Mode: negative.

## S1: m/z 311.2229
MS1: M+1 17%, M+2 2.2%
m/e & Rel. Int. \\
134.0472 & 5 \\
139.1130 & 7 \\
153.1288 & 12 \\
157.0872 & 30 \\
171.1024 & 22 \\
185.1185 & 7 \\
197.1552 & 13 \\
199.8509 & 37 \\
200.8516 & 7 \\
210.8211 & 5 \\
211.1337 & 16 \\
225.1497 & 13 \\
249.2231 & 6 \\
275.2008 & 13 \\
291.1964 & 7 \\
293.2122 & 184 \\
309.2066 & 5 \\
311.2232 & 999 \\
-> Ion formula C18H31O4-; adduct and structure open. Likely class: Fatty Acyls. Estimated probability 1.00. Elutes at 4.9 min. Collision energy 30.
Annotated peaks: 153.1288 C10H17O- | 157.0872 C8H13O3- | 171.1024 C9H15O3- | 185.1185 C10H17O3- | 197.1552 C12H21O2- | 211.1337 C12H19O3- | 225.1497 C13H21O3- (loss of C5H10O) | 275.2008 C18H27O2- (loss of 2 H2O) | 293.2122 C18H29O3- (loss of H2O) | 311.2232 precursor

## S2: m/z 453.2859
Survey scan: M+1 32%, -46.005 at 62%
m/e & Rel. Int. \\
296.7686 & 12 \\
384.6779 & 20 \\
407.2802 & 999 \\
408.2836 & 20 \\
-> Ion formula C25H41O7-; adduct and structure open. Likely class: Steroids and steroid derivatives. Estimated probability 0.97. Elutes at 4.9 min. Collision energy 30.
Annotated peaks: 407.2802 C24H39O5- (loss of CH2O2)

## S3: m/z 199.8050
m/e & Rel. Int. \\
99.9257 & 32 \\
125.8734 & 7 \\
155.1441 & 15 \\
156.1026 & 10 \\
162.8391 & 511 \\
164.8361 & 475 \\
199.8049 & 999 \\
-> Not annotated. Elutes at 4.8 min. Collision energy 30.

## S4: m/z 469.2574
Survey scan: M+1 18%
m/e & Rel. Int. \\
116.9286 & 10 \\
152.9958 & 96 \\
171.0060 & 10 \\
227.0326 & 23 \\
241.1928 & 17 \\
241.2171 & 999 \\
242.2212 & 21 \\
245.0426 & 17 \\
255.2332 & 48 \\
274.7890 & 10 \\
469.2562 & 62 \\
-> Fragments are those of a lysophosphatidylglycerol. Mass fits LPG 15:0, C21H43O9P, as [M-H]-. Branching and the place of the chain on the backbone are not determined. Elutes at 4.9 min. Collision energy 30.
Annotated peaks: 152.9958 C3H6O5P- | 241.2171 C15H29O2- | 469.2562 precursor

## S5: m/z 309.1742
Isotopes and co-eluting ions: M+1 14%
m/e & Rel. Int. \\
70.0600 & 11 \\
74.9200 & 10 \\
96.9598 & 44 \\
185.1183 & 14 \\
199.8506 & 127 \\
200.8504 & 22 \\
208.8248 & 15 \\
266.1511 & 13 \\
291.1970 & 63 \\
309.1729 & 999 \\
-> Unknown. Elutes at 4.9 min. Collision energy 30.

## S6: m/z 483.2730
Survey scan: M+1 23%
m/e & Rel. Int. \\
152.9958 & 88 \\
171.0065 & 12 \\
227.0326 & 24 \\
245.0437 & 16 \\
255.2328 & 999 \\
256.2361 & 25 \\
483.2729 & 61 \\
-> [M-H]- of LPG 16:0, C22H45O9P (rule-based lipid annotation). Elutes at 4.9 min. Collision energy 30.
Annotated peaks: 152.9958 C3H6O5P- | 255.2328 C16H31O2- | 483.2729 precursor

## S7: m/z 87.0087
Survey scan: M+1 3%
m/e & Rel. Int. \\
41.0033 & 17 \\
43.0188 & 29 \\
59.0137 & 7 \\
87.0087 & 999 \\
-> Ion formula C3H3O3-; adduct and structure open. Estimated probability 1.00. Elutes at 4.9 min. Collision energy 30.
Annotated peaks: 41.0033 C2HO- (loss of CH2O2) | 43.0188 C2H3O- (loss of CO2) | 59.0137 C2H3O2- (loss of CO) | 87.0087 precursor

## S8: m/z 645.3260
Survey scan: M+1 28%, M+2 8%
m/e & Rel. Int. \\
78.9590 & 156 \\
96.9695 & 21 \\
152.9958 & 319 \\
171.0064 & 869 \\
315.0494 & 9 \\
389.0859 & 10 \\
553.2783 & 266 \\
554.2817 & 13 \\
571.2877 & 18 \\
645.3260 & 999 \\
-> Level 4: C28H55O14P | [M-H]-. Elutes at 4.9 min. Collision energy 30.
Annotated peaks: 78.9590 O3P- | 152.9958 C3H6O5P- | 171.0064 C3H8O6P- | 553.2783 C25H46O11P- (loss of C3H8O3) | 645.3260 precursor

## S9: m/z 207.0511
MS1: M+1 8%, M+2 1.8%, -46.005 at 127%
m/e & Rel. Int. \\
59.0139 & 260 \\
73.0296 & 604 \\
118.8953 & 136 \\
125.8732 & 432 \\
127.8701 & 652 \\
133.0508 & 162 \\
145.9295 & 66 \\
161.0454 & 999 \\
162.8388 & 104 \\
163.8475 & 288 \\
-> Ion formula C7H11O7-; adduct and structure open. Estimated probability 0.99. Elutes at 4.9 min. Collision energy 30.
Annotated peaks: 59.0139 C2H3O2- | 73.0296 C3H5O2- | 133.0508 C5H9O4- (loss of C2H2O3) | 161.0454 C6H9O5- (loss of CH2O2)

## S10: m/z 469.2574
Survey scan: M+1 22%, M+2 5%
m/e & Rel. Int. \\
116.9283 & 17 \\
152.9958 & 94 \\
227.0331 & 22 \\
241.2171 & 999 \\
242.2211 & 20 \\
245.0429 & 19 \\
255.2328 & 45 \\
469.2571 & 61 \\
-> Level 3: LPG 15:0 | C21H43O9P | [M-H]-. Branching and the place of the chain on the backbone are not determined. Elutes at 4.8 min. Collision energy 30.
Annotated peaks: 152.9958 C3H6O5P- | 241.2171 C15H29O2- | 469.2571 precursor

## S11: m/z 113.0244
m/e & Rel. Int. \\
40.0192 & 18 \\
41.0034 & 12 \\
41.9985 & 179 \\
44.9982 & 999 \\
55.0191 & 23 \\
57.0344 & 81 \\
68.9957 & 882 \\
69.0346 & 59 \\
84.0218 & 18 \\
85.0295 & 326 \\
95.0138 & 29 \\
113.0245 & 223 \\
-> Ion formula C5H5O3-; adduct and structure open. Estimated probability 0.97. Elutes at 4.9 min. Collision energy 30.
Annotated peaks: 44.9982 CHO2- (loss of C4H4O) | 57.0344 C3H5O- (loss of C2O2) | 69.0346 C4H5O- (loss of CO2) | 85.0295 C4H5O2- (loss of CO) | 113.0245 precursor

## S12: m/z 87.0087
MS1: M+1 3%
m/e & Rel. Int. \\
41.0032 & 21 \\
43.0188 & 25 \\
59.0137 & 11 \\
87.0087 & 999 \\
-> Ion formula C3H3O3-; adduct and structure open. Estimated probability 1.00. Elutes at 4.8 min. Collision energy 30.
Annotated peaks: 41.0032 C2HO- (loss of CH2O2) | 43.0188 C2H3O- (loss of CO2) | 59.0137 C2H3O2- (loss of CO) | 87.0087 precursor

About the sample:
Sample origin: Lacticaseibacillus casei
Instrument: Thermo Orbitrap Exploris 120
Study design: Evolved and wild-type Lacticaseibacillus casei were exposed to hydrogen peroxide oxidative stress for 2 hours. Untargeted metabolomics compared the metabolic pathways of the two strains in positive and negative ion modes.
This injection: genotype: evolved strain; time: 2 hours; dose: 1.5 mM; material: bacterial cells; treatment: hydrogen peroxide oxidative stress; medium: MRS; method: negative ion mode, reversed phase
Title: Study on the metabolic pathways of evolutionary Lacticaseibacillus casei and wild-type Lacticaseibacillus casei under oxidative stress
